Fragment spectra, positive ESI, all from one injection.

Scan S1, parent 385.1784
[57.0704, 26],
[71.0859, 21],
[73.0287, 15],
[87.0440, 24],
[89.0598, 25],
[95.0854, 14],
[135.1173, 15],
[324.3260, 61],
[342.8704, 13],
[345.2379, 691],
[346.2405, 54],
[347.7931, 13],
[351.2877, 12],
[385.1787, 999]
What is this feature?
No confident match or formula. It comes off at 356 s.

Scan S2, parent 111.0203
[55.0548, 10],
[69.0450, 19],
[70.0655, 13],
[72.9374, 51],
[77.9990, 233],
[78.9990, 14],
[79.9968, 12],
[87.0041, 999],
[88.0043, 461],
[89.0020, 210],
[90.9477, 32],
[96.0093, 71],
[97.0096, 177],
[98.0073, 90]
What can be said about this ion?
No annotation. It comes off at 364 s.

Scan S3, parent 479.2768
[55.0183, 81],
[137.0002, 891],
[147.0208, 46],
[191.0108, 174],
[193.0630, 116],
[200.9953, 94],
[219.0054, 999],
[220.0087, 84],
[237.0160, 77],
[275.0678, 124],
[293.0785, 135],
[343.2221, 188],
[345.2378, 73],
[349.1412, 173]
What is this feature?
Not annotated. It comes off at 365 s.

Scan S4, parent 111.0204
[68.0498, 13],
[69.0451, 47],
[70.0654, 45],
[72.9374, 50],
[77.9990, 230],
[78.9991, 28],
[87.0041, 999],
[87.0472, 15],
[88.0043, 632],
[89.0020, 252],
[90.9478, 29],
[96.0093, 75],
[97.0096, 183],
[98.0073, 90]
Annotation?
Unknown. It comes off at 380 s.

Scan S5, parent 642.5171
[57.0703, 437] C4H9+,
[71.0858, 383] C5H11+,
[73.0650, 72] C4H9O+,
[85.1012, 327] C6H13+,
[85.9728, 61],
[87.0443, 79] C4H7O2+,
[89.0597, 999] C4H9O2+,
[103.0393, 63] C4H7O3+,
[117.0913, 133] C6H13O2+,
[133.0862, 515] C6H13O3+,
[134.0894, 66],
[149.0600, 184] C9H9O2+,
[177.1124, 130] C8H17O4+,
[382.8342, 60]
Best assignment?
Likely formula C33H68O10 ([M+NH4]+, ion C33H72NO10+). Likely class: Organooxygen compounds. (p = 0.95). It comes off at 383 s.
Candidates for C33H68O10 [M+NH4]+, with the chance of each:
CCCCCCCCCCCCCCCOCCOCCOCCOCCOCCOCCOCCOCCOCCO 0.30
something else 0.70

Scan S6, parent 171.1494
[55.0547, 88] C4H7+,
[67.0546, 48] C5H7+,
[72.0446, 140] C3H6NO+ (C6H13N lost),
[72.0810, 59] C4H10N+ (C5H9NO lost),
[83.0857, 62] C6H11+ (C3H8N2O lost),
[89.0710, 183] C3H9N2O+ (C6H10 lost),
[100.1121, 999] C6H14N+ (C3H5NO lost),
[101.1156, 40],
[107.0857, 37],
[113.1075, 49] C6H13N2+ (C3H6O lost),
[125.0964, 57] C8H13O+ (CH6N2 lost),
[128.1436, 86] C8H18N+ (HNCO lost),
[153.0909, 40],
[171.1492, 193] precursor
Best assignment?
Likely formula C9H18N2O ([M+H]+, ion C9H19N2O+). (p = 0.91). It comes off at 391 s.
Candidates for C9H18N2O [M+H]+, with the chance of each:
3-amino-N-cyclohexylpropanamide, NCCC(=O)NC1CCCCC1 0.04
1-Cyclohexyl-3-ethylurea, CCNC(=O)NC1CCCCC1 0.04
2-amino-N-cyclohexylpropanamide, CC(N)C(=O)NC1CCCCC1 0.03
something else 0.89

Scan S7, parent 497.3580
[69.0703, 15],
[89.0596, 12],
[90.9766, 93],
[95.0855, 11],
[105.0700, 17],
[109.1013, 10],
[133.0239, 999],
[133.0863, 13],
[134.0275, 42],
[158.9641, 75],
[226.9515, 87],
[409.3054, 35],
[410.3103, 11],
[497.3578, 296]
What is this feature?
Unknown. It comes off at 417 s.

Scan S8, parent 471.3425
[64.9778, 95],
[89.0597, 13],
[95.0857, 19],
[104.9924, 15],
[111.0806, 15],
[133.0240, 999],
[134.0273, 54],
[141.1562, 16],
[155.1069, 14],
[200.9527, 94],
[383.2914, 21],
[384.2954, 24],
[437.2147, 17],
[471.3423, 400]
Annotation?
Unassigned. It comes off at 417 s.

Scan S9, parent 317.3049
[57.0704, 844] C4H9+,
[59.0496, 999] C3H7O+,
[71.0858, 794] C5H11+,
[80.9481, 101],
[85.1013, 414] C6H13+,
[95.0856, 209] C7H11+,
[97.0650, 287] C6H9O+,
[99.0441, 140],
[101.0599, 273] C5H9O2+,
[109.0650, 148],
[109.1014, 113] C8H13+,
[113.0598, 106],
[137.0968, 114],
[169.0861, 217]
What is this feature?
Likely formula C19H40O3 ([M+H]+, ion C19H41O3+). (p = 0.96). It comes off at 425 s.

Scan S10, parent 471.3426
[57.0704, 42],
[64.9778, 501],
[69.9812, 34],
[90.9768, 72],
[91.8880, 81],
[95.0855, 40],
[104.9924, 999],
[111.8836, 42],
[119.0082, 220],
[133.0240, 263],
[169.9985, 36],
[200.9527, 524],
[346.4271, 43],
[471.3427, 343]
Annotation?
Unassigned. It comes off at 428 s.

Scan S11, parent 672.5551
[81.0701, 184] C6H9+,
[95.0857, 149] C7H11+,
[109.1014, 98] C8H13+,
[121.1014, 92] C9H13+,
[135.1173, 197] C10H15+,
[145.0612, 102],
[147.1171, 92] C11H15+,
[149.1325, 102] C11H17+,
[163.1480, 99] C12H19+,
[195.1386, 92] C12H19O2+,
[215.1794, 158] C16H23+,
[321.2581, 90] C24H33+,
[357.2789, 999] C24H37O2+,
[358.2820, 341]
Which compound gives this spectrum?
Likely formula C42H70O5 ([M+NH4]+, ion C42H74NO5+). (p = 0.97). It comes off at 431 s.
Candidates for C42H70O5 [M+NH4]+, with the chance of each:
CCCCCC=CCC=CCCCCCCCC(=O)OC1CCC2(C)C(CCC3C2CC(O)C2(C)C(C(C)CCC(=O)O)CCC32)C1 0.14
CCCCCC=CCC=CCCCCCCCC(=O)OC1CCC2(C)C(C1)CC(O)C1C2CCC2(C)C(C(C)CCC(=O)O)CCC12 (in silico) 0.11
something else 0.75

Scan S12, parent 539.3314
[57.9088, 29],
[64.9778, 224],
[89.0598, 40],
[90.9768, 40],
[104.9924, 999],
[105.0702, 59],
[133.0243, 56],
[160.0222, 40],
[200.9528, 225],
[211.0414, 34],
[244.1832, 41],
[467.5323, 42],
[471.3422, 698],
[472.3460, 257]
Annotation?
Not annotated. It comes off at 431 s.

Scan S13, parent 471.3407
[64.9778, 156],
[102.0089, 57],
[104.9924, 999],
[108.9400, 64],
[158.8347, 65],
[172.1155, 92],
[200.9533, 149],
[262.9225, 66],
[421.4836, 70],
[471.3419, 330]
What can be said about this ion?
No confident match or formula. It comes off at 440 s.

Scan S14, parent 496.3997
[67.0546, 245] C5H7+,
[69.0702, 675] C5H9+,
[81.0700, 459] C6H9+,
[83.0856, 265] C6H11+,
[86.0965, 243] C5H12N+,
[95.0855, 585] C7H11+,
[97.1012, 292] C7H13+,
[109.1013, 353] C8H13+,
[114.0915, 999] C6H12NO+,
[123.1170, 201] C9H15+,
[132.1022, 205] C6H14NO2+,
[142.0865, 214] C7H12NO2+,
[160.0968, 292] C7H14NO3+,
[319.2996, 416] C22H39O+
Which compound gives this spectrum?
Neutral formula C29H53NO5 ([M+H]+); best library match Orlistat, SMILES CCCCCCCCCCCC(CC1OC(=O)C1CCCCCC)OC(=O)C(CC(C)C)NC=O. Chain, branch and double-bond positions are not determined. It comes off at 441 s.

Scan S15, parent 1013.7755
[154.0839, 27],
[182.0792, 999] C7H13NNaO3+,
[183.0825, 62],
[192.0168, 14],
[474.3920, 334] C28H53NNaO3+,
[475.3958, 88],
[518.3843, 145] C31H52NO5+,
[519.3871, 41],
[543.8266, 15],
[556.1876, 15],
[574.8460, 14],
[773.3650, 14],
[783.3026, 15],
[808.1419, 14]
Annotation?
[2M+Na]+ of C29H53NO5: Orlistat, CCCCCCCCCCCC(CC1OC(=O)C1CCCCCC)OC(=O)C(CC(C)C)NC=O, or an isomer much like it. Likely class: Carboxylic acids and derivatives. This ion alone may not settle the call. (p = 0.93). It comes off at 441 s.

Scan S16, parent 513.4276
[67.0546, 222] C5H7+,
[69.0702, 685] C5H9+,
[81.0701, 434] C6H9+,
[83.0857, 247] C6H11+,
[86.0965, 205] C5H12N+,
[95.0856, 495] C7H11+,
[97.1013, 321] C7H13+,
[109.1014, 355] C8H13+,
[114.0916, 999] C6H12NO+,
[123.1171, 204] C9H15+,
[132.1023, 220] C6H14NO2+,
[142.0866, 259] C7H12NO2+,
[160.0969, 425] C7H14NO3+,
[319.2998, 513] C22H39O+
What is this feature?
[M+NH4]+ of Orlistat (C29H53NO5); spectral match. CCCCCCCCCCCC(CC1OC(=O)C1CCCCCC)OC(=O)C(CC(C)C)NC=O The spectrum does not place double bonds or branches. It comes off at 445 s.

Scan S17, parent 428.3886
[57.0704, 221] C4H9+,
[71.0859, 369] C5H11+,
[81.0700, 496] C6H9+,
[85.1013, 222] C6H13+,
[95.0856, 333] C7H11+,
[109.1014, 369] C8H13+,
[133.1014, 239] C10H13+,
[135.1171, 517] C10H15+,
[147.1170, 376] C11H15+,
[149.1326, 263] C11H17+,
[161.1328, 354] C12H17+,
[369.3515, 999] C27H45+ (C2H5NO lost),
[370.3556, 318],
[387.3619, 234] C27H47O+ (C2H3N lost)
What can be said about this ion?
Best ion formula, uncertain: C29H50NO+. (p = 0.60). It comes off at 449 s.

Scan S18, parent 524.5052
[57.0703, 25],
[81.0700, 20],
[82.0653, 43] C5H8N+,
[89.0598, 20],
[155.8818, 20],
[230.8548, 17],
[252.2685, 136] C17H34N+,
[253.2727, 27],
[264.2687, 999] C18H34N+,
[265.2723, 180],
[267.2523, 23],
[282.2796, 102] C18H36NO+,
[352.4141, 18],
[405.3136, 18]
Identity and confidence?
Cer 18:1;O2/15:0, C33H65NO3, [M+H]+; ceramide by its class-specific fragments. It comes off at 455 s.

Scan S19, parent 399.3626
[71.0859, 84] C5H11+,
[81.0699, 53] C6H9+,
[83.0492, 52] C5H7O+,
[95.0854, 104] C7H11+,
[97.0649, 999] C6H9O+,
[109.0650, 764] C7H9O+,
[110.0685, 77],
[111.0444, 69],
[125.1330, 52] C9H17+,
[129.0543, 62],
[159.1167, 56] C12H15+,
[263.0932, 57],
[306.8272, 51],
[399.3620, 586] precursor
What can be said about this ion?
Likely formula C28H46O ([M+H]+, ion C28H47O+). Likely class: Steroids and steroid derivatives. (p = 0.93). It comes off at 456 s.
Candidates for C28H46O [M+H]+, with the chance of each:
campest-4-en-3-one, CC(C)C(C)CCC(C)C1CCC2C3CCC4=CC(=O)CCC4(C)C3CCC12C 0.30
CCC(C)CCCC(C)C1CCC2C3CCC4=CC(=O)CCC4(C)C3CCC12C 0.07
CCC(CCCC1CCC2C3CCC4=CC(=O)CCC4(C)C3CCC12C)C(C)C 0.04
CC(C)CCCC(C)C1CCC2C3C(C)CC4=CC(=O)CCC4(C)C3CCC12C 0.03
something else 0.56

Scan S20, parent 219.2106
[67.0546, 334] C5H7+,
[81.0701, 803] C6H9+,
[87.0441, 308],
[95.0856, 753] C7H11+,
[109.1014, 999] C8H13+,
[110.0715, 240],
[123.1172, 537] C9H15+ (C7H12 lost),
[135.1173, 295] C10H15+ (C6H12 lost),
[136.0874, 233],
[137.0827, 457],
[149.1328, 319] C11H17+ (C5H10 lost),
[163.1482, 356] C12H19+ (C4H8 lost),
[178.1089, 321],
[179.0932, 487]
Identity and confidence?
Composition C16H27+; not identified further. (p = 1.00). It comes off at 483 s.

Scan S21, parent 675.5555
[81.0701, 404] C6H9+,
[95.0856, 269] C7H11+,
[105.0700, 185] C8H9+,
[107.0856, 222] C8H11+,
[109.1014, 268] C8H13+,
[121.1014, 369] C9H13+,
[135.1170, 343] C10H15+,
[147.1172, 340] C11H15+,
[149.1327, 375] C11H17+,
[161.1325, 328] C12H17+,
[189.1641, 166] C14H21+,
[215.1795, 299] C16H23+,
[357.2789, 999] C24H37O2+,
[358.2831, 359]
Identity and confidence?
Best ion formula, uncertain: C42H75O6+. (p = 0.57). It comes off at 484 s.

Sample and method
Source: Homo sapiens
MS platform: Q Exactive
Study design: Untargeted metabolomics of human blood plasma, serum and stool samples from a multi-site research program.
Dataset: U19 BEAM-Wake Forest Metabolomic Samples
